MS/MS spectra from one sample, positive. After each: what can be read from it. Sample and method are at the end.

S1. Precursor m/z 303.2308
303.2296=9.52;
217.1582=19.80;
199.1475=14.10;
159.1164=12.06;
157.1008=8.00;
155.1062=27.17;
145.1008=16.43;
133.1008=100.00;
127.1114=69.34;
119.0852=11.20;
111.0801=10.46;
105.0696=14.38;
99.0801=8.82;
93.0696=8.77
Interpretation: Ion formula C20H31O2+; adduct and structure open. Observed at 9.0 min.
Fragment ions: m/z 303.2296 precursor | m/z 217.1582 C15H21O+ | m/z 199.1475 C15H19+ | m/z 159.1164 C12H15+ | m/z 157.1008 C12H13+ | m/z 155.1062 C9H15O2+ | m/z 127.1114 C8H15O+ | m/z 119.0852 C9H11+ | m/z 111.0801 C7H11O+ | m/z 105.0696 C8H9+ | m/z 99.0801 C6H11O+ | m/z 93.0696 C7H9+

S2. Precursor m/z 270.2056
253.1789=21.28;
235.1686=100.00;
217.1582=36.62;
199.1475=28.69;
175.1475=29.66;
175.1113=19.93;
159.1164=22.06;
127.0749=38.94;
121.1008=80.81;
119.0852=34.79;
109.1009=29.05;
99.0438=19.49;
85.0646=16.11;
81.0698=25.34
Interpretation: Likely formula C15H24O3 ([M+NH4]+, ion C15H28NO3+). Observed at 9.0 min.
Fragment ions: m/z 253.1789 C15H25O3+ | m/z 235.1686 C15H23O2+ | m/z 217.1582 C15H21O+ | m/z 199.1475 C15H19+ | m/z 175.1475 C13H19+ | m/z 175.1113 C12H15O+ | m/z 159.1164 C12H15+ | m/z 127.0749 C7H11O2+ | m/z 119.0852 C9H11+ | m/z 109.1009 C8H13+ | m/z 99.0438 C5H7O2+ | m/z 85.0646 C5H9O+ | m/z 81.0698 C6H9+

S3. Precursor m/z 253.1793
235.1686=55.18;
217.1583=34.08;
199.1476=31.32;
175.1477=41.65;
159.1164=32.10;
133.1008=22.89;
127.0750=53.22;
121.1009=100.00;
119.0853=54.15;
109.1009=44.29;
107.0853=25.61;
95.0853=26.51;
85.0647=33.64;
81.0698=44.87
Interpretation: Ion formula C15H25O3+; adduct and structure open. Observed at 9.0 min.
Fragment ions: m/z 235.1686 C15H23O2+ | m/z 217.1583 C15H21O+ | m/z 199.1476 C15H19+ | m/z 175.1477 C13H19+ | m/z 159.1164 C12H15+ | m/z 127.0750 C7H11O2+ | m/z 119.0853 C9H11+ | m/z 109.1009 C8H13+ | m/z 107.0853 C8H11+ | m/z 95.0853 C7H11+ | m/z 85.0647 C5H9O+ | m/z 81.0698 C6H9+

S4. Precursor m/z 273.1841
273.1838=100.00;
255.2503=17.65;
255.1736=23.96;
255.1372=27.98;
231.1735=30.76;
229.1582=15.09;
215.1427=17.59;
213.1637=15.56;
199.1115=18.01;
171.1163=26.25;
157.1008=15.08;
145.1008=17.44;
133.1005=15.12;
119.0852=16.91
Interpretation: Ion formula C18H25O2+; adduct and structure open. Observed at 9.0 min.
Fragment ions: m/z 273.1838 precursor | m/z 255.1736 C18H23O+ | m/z 231.1735 C16H23O+ | m/z 229.1582 C16H21O+ | m/z 215.1427 C15H19O+ | m/z 213.1637 C16H21+ | m/z 199.1115 C14H15O+ | m/z 171.1163 C13H15+ | m/z 157.1008 C12H13+ | m/z 119.0852 C9H11+

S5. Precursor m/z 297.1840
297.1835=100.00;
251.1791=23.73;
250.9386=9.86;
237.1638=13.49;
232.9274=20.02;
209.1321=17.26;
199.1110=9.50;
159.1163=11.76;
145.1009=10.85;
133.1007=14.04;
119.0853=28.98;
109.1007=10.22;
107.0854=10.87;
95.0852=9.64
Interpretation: Ion formula C20H25O2+; adduct and structure open. Observed at 9.1 min.
Fragment ions: m/z 297.1835 precursor | m/z 251.1791 C19H23+ | m/z 237.1638 C18H21+ | m/z 209.1321 C16H17+ | m/z 199.1110 C14H15O+ | m/z 159.1163 C12H15+ | m/z 119.0853 C9H11+ | m/z 109.1007 C8H13+ | m/z 107.0854 C8H11+ | m/z 95.0852 C7H11+

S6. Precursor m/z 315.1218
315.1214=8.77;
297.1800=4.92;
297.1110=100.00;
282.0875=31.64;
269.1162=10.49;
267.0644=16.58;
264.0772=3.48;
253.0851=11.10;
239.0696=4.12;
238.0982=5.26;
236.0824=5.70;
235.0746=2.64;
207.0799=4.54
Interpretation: Likely formula C18H18O5 ([M+H]+, ion C18H19O5+). Observed at 9.1 min.
Fragment ions: m/z 315.1214 precursor | m/z 297.1110 C18H17O4+ | m/z 282.0875 C17H14O4+• | m/z 269.1162 C17H17O3+ | m/z 267.0644 C16H11O4+ | m/z 253.0851 C16H13O3+ | m/z 239.0696 C15H11O3+ | m/z 207.0799 C15H11O+

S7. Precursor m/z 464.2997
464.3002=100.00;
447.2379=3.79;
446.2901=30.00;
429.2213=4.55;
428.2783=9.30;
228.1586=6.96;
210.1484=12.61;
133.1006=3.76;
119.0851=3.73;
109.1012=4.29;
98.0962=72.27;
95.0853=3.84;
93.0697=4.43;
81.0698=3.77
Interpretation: Ion formula C26H42NO6+; adduct and structure open. Observed at 9.1 min.
Fragment ions: m/z 464.3002 precursor | m/z 446.2901 C26H40NO5+ | m/z 428.2783 C26H38NO4+ | m/z 228.1586 C12H22NO3+ | m/z 210.1484 C12H20NO2+ | m/z 119.0851 C9H11+ | m/z 109.1012 C8H13+ | m/z 98.0962 C6H12N+ | m/z 95.0853 C7H11+ | m/z 93.0697 C7H9+ | m/z 81.0698 C6H9+

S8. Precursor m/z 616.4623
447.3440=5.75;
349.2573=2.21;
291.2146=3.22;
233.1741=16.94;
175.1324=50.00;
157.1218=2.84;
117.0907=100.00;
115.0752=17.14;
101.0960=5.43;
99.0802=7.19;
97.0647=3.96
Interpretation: PPG (10), CC(O)COC(C)COC(C)COC(C)COC(C)COC(C)COC(C)COC(C)COC(C)COC(C)CO or a close isomer (C30H62O11, [M+NH4]+). Likely class: Organooxygen compounds. Observed at 9.1 min.
Candidates for C30H62O11 [M+NH4]+, with the chance of each: PPG (10), CC(O)COC(C)COC(C)COC(C)COC(C)COC(C)COC(C)COC(C)COC(C)COC(C)CO: 48% | CC(O)COC(C)COC(C)COC(C)COC(C)COCC(C)OCC(C)OCC(C)OCC(C)OCC(C)O: 10% | not listed: 42%
Fragment ions: m/z 233.1741 C12H25O4+ | m/z 175.1324 C9H19O3+ | m/z 117.0907 C6H13O2+ | m/z 115.0752 C6H11O2+ | m/z 101.0960 C6H13O+ | m/z 99.0802 C6H11O+

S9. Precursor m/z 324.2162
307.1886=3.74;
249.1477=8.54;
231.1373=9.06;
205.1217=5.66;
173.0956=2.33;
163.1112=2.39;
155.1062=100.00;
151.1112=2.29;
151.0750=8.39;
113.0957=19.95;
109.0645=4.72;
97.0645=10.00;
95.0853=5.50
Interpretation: Ion formula C18H30NO4+; adduct and structure open. Observed at 9.2 min.
Fragment ions: m/z 249.1477 C15H21O3+ | m/z 231.1373 C15H19O2+ | m/z 205.1217 C13H17O2+ | m/z 155.1062 C9H15O2+ | m/z 151.0750 C9H11O2+ | m/z 113.0957 C7H13O+ | m/z 109.0645 C7H9O+ | m/z 97.0645 C6H9O+ | m/z 95.0853 C7H11+

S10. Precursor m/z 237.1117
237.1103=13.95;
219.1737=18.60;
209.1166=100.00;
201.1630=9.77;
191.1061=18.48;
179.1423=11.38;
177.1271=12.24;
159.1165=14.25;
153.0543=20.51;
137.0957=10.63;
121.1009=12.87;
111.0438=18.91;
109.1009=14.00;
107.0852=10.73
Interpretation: Ion formula C13H17O4+; adduct and structure open. Observed at 9.2 min.
Fragment ions: m/z 237.1103 precursor | m/z 209.1166 C12H17O3+ | m/z 191.1061 C12H15O2+ | m/z 159.1165 C12H15+ | m/z 153.0543 C8H9O3+ | m/z 137.0957 C9H13O+ | m/z 111.0438 C6H7O2+ | m/z 109.1009 C8H13+ | m/z 107.0852 C8H11+

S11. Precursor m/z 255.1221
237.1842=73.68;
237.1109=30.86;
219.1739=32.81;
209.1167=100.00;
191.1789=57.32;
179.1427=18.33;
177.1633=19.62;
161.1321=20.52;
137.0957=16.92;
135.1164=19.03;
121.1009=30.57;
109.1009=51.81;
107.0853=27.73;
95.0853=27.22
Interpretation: Likely formula C13H18O5 ([M+H]+, ion C13H19O5+). Observed at 9.2 min.
Fragment ions: m/z 237.1109 C13H17O4+ | m/z 209.1167 C12H17O3+ | m/z 137.0957 C9H13O+ | m/z 135.1164 C10H15+ | m/z 109.1009 C8H13+ | m/z 107.0853 C8H11+ | m/z 95.0853 C7H11+

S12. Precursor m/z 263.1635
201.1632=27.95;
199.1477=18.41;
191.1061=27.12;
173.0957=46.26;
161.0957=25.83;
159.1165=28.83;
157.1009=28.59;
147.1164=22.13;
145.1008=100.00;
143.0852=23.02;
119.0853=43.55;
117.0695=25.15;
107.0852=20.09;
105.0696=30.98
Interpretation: Ion formula C16H23O3+; adduct and structure open. Observed at 9.2 min.
Fragment ions: m/z 201.1632 C15H21+ | m/z 199.1477 C15H19+ | m/z 191.1061 C12H15O2+ | m/z 173.0957 C12H13O+ | m/z 161.0957 C11H13O+ | m/z 159.1165 C12H15+ | m/z 157.1009 C12H13+ | m/z 147.1164 C11H15+ | m/z 143.0852 C11H11+ | m/z 119.0853 C9H11+ | m/z 117.0695 C9H9+ | m/z 107.0852 C8H11+ | m/z 105.0696 C8H9+

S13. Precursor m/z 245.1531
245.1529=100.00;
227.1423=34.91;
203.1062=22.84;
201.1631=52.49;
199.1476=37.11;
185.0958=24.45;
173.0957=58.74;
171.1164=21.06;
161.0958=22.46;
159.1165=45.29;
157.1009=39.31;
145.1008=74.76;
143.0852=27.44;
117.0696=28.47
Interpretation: Ion formula C16H21O2+; adduct and structure open. Observed at 9.2 min.
Fragment ions: m/z 245.1529 precursor | m/z 227.1423 C16H19O+ | m/z 203.1062 C13H15O2+ | m/z 201.1631 C15H21+ | m/z 199.1476 C15H19+ | m/z 185.0958 C13H13O+ | m/z 173.0957 C12H13O+ | m/z 171.1164 C13H15+ | m/z 161.0958 C11H13O+ | m/z 159.1165 C12H15+ | m/z 157.1009 C12H13+ | m/z 143.0852 C11H11+ | m/z 117.0696 C9H9+

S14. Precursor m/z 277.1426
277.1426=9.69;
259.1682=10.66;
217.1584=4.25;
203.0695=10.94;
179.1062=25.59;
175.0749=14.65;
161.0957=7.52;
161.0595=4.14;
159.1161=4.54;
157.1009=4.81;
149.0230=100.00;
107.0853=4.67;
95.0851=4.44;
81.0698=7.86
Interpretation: Ion formula C16H21O4+; adduct and structure open. Observed at 9.2 min.
Fragment ions: m/z 277.1426 precursor | m/z 203.0695 C12H11O3+ | m/z 179.1062 C11H15O2+ | m/z 175.0749 C11H11O2+ | m/z 161.0957 C11H13O+ | m/z 161.0595 C10H9O2+ | m/z 159.1161 C12H15+ | m/z 157.1009 C12H13+ | m/z 149.0230 C8H5O3+ | m/z 107.0853 C8H11+ | m/z 95.0851 C7H11+ | m/z 81.0698 C6H9+

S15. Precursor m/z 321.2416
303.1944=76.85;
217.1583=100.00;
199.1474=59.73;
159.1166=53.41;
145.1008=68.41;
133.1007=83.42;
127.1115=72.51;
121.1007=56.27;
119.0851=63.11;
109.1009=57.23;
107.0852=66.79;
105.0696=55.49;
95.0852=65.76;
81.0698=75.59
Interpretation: Likely formula C20H32O3 ([M+H]+, ion C20H33O3+). Observed at 9.3 min.
Fragment ions: m/z 217.1583 C15H21O+ | m/z 159.1166 C12H15+ | m/z 127.1115 C8H15O+ | m/z 119.0851 C9H11+ | m/z 109.1009 C8H13+ | m/z 107.0852 C8H11+ | m/z 105.0696 C8H9+ | m/z 95.0852 C7H11+ | m/z 81.0698 C6H9+

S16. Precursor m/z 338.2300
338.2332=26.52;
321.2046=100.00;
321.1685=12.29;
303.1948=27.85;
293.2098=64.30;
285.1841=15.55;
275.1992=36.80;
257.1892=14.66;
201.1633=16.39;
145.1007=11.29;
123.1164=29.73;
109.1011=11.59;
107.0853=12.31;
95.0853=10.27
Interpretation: Likely formula C19H28O4 ([M+NH4]+, ion C19H32NO4+). Observed at 9.3 min.
Fragment ions: m/z 338.2332 precursor | m/z 321.2046 C19H29O4+ | m/z 303.1948 C19H27O3+ | m/z 293.2098 C18H29O3+ | m/z 285.1841 C19H25O2+ | m/z 275.1992 C18H27O2+ | m/z 257.1892 C18H25O+ | m/z 201.1633 C15H21+ | m/z 123.1164 C9H15+ | m/z 109.1011 C8H13+ | m/z 107.0853 C8H11+ | m/z 95.0853 C7H11+

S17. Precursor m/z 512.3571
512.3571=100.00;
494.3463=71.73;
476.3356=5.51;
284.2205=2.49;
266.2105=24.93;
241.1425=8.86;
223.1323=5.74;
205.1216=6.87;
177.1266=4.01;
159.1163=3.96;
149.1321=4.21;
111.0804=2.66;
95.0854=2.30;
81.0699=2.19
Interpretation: Likely formula C28H49NO7 ([M+H]+, ion C28H50NO7+). Observed at 9.3 min.
Fragment ions: m/z 512.3571 precursor | m/z 494.3463 C28H48NO6+ | m/z 476.3356 C28H46NO5+ | m/z 266.2105 C16H28NO2+ | m/z 241.1425 C13H21O4+ | m/z 223.1323 C13H19O3+ | m/z 205.1216 C13H17O2+ | m/z 177.1266 C12H17O+ | m/z 159.1163 C12H15+ | m/z 149.1321 C11H17+

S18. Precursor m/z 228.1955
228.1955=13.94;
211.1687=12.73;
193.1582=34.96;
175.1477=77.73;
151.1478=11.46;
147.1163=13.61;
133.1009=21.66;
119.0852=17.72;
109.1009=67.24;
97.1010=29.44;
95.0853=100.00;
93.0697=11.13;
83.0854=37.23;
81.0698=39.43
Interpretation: Ion formula C13H26NO2+; adduct and structure open. Likely class: Fatty Acyls. Observed at 9.3 min.
Fragment ions: m/z 228.1955 precursor | m/z 211.1687 C13H23O2+ | m/z 193.1582 C13H21O+ | m/z 175.1477 C13H19+ | m/z 151.1478 C11H19+ | m/z 147.1163 C11H15+ | m/z 119.0852 C9H11+ | m/z 109.1009 C8H13+ | m/z 97.1010 C7H13+ | m/z 95.0853 C7H11+ | m/z 93.0697 C7H9+ | m/z 83.0854 C6H11+ | m/z 81.0698 C6H9+

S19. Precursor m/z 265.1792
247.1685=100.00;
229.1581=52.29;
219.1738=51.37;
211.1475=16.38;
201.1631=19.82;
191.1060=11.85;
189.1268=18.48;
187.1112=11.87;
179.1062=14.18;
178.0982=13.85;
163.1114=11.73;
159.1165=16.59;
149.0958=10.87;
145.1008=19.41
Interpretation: Likely formula C16H24O3 ([M+H]+, ion C16H25O3+). Observed at 9.3 min.
Fragment ions: m/z 247.1685 C16H23O2+ | m/z 229.1581 C16H21O+ | m/z 219.1738 C15H23O+ | m/z 211.1475 C16H19+ | m/z 201.1631 C15H21+ | m/z 191.1060 C12H15O2+ | m/z 189.1268 C13H17O+ | m/z 187.1112 C13H15O+ | m/z 179.1062 C11H15O2+ | m/z 178.0982 C11H14O2+• | m/z 163.1114 C11H15O+ | m/z 159.1165 C12H15+ | m/z 149.0958 C10H13O+

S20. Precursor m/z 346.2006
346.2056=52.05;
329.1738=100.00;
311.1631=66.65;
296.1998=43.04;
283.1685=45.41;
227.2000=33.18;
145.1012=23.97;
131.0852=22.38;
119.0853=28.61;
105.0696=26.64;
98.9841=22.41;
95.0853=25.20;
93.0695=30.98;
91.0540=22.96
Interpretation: Not annotated. Observed at 9.3 min.

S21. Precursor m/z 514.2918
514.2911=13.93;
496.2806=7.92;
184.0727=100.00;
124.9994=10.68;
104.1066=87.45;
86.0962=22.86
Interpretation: Level 3: LPC 18:5 | C26H44NO7P | [M+H]+. The chain is known only by its carbons and double bonds. Observed at 9.3 min.
Fragment ions: m/z 514.2911 precursor | m/z 496.2806 C26H43NO6P+ | m/z 184.0727 C5H15NO4P+ | m/z 124.9994 C2H6O4P+ | m/z 104.1066 C5H14NO+ | m/z 86.0962 C5H12N+

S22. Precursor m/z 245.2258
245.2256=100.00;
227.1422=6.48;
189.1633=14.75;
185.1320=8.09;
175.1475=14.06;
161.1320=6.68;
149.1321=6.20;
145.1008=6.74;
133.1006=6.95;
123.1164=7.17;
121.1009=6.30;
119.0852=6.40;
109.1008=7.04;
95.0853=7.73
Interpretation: Ion formula C18H29+; adduct and structure open. Observed at 9.4 min.
Fragment ions: m/z 245.2256 precursor | m/z 189.1633 C14H21+ | m/z 175.1475 C13H19+ | m/z 161.1320 C12H17+ | m/z 149.1321 C11H17+ | m/z 123.1164 C9H15+ | m/z 119.0852 C9H11+ | m/z 109.1008 C8H13+ | m/z 95.0853 C7H11+

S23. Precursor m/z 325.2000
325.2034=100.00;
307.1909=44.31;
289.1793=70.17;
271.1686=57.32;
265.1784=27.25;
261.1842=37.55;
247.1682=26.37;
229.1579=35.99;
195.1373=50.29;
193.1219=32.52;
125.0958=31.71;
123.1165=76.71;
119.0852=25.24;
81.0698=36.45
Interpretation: No annotation. Observed at 9.4 min.

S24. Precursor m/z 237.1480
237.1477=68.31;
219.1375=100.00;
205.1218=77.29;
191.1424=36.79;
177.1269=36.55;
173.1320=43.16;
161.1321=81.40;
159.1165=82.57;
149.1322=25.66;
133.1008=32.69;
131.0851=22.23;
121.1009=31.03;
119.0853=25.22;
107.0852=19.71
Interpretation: Likely formula C14H20O3 ([M+H]+, ion C14H21O3+). Observed at 9.4 min.
Fragment ions: m/z 237.1477 precursor | m/z 219.1375 C14H19O2+ | m/z 205.1218 C13H17O2+ | m/z 191.1424 C13H19O+ | m/z 177.1269 C12H17O+ | m/z 173.1320 C13H17+ | m/z 161.1321 C12H17+ | m/z 159.1165 C12H15+ | m/z 149.1322 C11H17+ | m/z 131.0851 C10H11+ | m/z 119.0853 C9H11+ | m/z 107.0852 C8H11+

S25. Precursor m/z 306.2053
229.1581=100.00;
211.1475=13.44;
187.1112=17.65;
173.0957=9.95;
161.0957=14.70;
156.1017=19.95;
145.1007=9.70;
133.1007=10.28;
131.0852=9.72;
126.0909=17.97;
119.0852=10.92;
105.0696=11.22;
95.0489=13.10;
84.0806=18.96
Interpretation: Ion formula C18H28NO3+; adduct and structure open. Observed at 9.4 min.
Fragment ions: m/z 229.1581 C16H21O+ | m/z 211.1475 C16H19+ | m/z 187.1112 C13H15O+ | m/z 173.0957 C12H13O+ | m/z 161.0957 C11H13O+ | m/z 156.1017 C8H14NO2+ | m/z 131.0852 C10H11+ | m/z 126.0909 C7H12NO+ | m/z 119.0852 C9H11+ | m/z 105.0696 C8H9+ | m/z 95.0489 C6H7O+ | m/z 84.0806 C5H10N+

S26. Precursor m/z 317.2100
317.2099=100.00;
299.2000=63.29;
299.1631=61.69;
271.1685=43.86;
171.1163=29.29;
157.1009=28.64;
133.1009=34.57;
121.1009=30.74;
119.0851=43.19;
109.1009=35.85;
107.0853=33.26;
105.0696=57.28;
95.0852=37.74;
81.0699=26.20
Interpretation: Ion formula C20H29O3+; adduct and structure open. Observed at 9.5 min.
Fragment ions: m/z 317.2099 precursor | m/z 299.2000 C20H27O2+ | m/z 271.1685 C18H23O2+ | m/z 171.1163 C13H15+ | m/z 157.1009 C12H13+ | m/z 119.0851 C9H11+ | m/z 109.1009 C8H13+ | m/z 107.0853 C8H11+ | m/z 105.0696 C8H9+ | m/z 95.0852 C7H11+ | m/z 81.0699 C6H9+

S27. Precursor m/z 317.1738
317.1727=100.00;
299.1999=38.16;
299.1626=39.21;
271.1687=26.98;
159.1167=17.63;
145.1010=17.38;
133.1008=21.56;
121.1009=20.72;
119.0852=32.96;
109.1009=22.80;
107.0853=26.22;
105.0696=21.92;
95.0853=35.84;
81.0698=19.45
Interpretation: Ion formula C19H25O4+; adduct and structure open. Observed at 9.5 min.
Fragment ions: m/z 317.1727 precursor | m/z 299.1626 C19H23O3+ | m/z 271.1687 C18H23O2+ | m/z 159.1167 C12H15+ | m/z 119.0852 C9H11+ | m/z 109.1009 C8H13+ | m/z 107.0853 C8H11+ | m/z 105.0696 C8H9+ | m/z 95.0853 C7H11+ | m/z 81.0698 C6H9+

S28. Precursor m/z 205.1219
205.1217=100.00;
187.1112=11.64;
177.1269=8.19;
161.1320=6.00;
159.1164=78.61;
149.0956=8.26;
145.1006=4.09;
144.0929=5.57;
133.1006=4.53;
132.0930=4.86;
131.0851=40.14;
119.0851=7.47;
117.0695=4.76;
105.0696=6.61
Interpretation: Ion formula C13H17O2+; adduct and structure open. Observed at 9.5 min.
Fragment ions: m/z 205.1217 precursor | m/z 187.1112 C13H15O+ | m/z 177.1269 C12H17O+ | m/z 161.1320 C12H17+ | m/z 159.1164 C12H15+ | m/z 149.0956 C10H13O+ | m/z 131.0851 C10H11+ | m/z 119.0851 C9H11+ | m/z 117.0695 C9H9+ | m/z 105.0696 C8H9+

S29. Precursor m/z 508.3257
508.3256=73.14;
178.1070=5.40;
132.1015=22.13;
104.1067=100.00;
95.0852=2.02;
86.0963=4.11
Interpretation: Ion formula C28H46NO7+; adduct and structure open. Observed at 9.5 min.
Fragment ions: m/z 508.3256 precursor | m/z 178.1070 C7H16NO4+ | m/z 132.1015 C6H14NO2+ | m/z 104.1067 C5H14NO+ | m/z 86.0963 C5H12N+

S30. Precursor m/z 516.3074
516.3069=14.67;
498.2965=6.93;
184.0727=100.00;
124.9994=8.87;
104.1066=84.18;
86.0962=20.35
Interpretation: Level 3: LPC 18:4 | C26H46NO7P | [M+H]+. The chain is known only by its carbons and double bonds. Observed at 9.5 min.
Fragment ions: m/z 516.3069 precursor | m/z 498.2965 C26H45NO6P+ | m/z 184.0727 C5H15NO4P+ | m/z 124.9994 C2H6O4P+ | m/z 104.1066 C5H14NO+ | m/z 86.0962 C5H12N+

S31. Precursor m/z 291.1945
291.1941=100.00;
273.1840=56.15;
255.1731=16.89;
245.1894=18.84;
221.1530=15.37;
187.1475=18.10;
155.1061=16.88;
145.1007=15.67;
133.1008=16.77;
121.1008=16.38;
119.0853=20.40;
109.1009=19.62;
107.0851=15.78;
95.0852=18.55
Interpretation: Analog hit: parthenolide | C=C1C(=O)OC2C1CCC(C)=CCCC1(C)OC21 | [M+H]+ | delta +42.0470 | +C3H6. Ion C18H27O3+, neutral C18H26O3. The scaffold is a hypothesis. Observed at 9.5 min.
Fragment ions: m/z 291.1941 precursor | m/z 273.1840 C18H25O2+ | m/z 255.1731 C18H23O+ | m/z 245.1894 C17H25O+ | m/z 187.1475 C14H19+ | m/z 119.0853 C9H11+ | m/z 109.1009 C8H13+ | m/z 107.0851 C8H11+ | m/z 95.0852 C7H11+

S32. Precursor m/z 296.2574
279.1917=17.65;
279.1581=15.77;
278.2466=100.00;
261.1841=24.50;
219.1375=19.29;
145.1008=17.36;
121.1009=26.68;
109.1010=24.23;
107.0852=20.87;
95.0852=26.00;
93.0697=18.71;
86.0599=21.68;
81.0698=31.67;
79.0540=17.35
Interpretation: Ion formula C18H34NO2+; adduct and structure open. Observed at 9.5 min.
Fragment ions: m/z 278.2466 C18H32NO+ | m/z 109.1010 C8H13+ | m/z 107.0852 C8H11+ | m/z 95.0852 C7H11+ | m/z 93.0697 C7H9+ | m/z 86.0599 C4H8NO+ | m/z 81.0698 C6H9+ | m/z 79.0540 C6H7+

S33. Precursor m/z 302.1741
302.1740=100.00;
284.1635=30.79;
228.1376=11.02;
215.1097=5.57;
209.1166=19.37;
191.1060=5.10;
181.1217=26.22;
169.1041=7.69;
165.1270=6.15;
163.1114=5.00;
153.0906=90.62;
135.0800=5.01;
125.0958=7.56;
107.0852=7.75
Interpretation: Ion formula C18H24NO3+; adduct and structure open. Observed at 9.5 min.
Fragment ions: m/z 302.1740 precursor | m/z 284.1635 C18H22NO2+ | m/z 228.1376 C15H18NO+ | m/z 209.1166 C12H17O3+ | m/z 191.1060 C12H15O2+ | m/z 181.1217 C11H17O2+ | m/z 165.1270 C11H17O+ | m/z 163.1114 C11H15O+ | m/z 153.0906 C9H13O2+ | m/z 135.0800 C9H11O+ | m/z 125.0958 C8H13O+ | m/z 107.0852 C8H11+
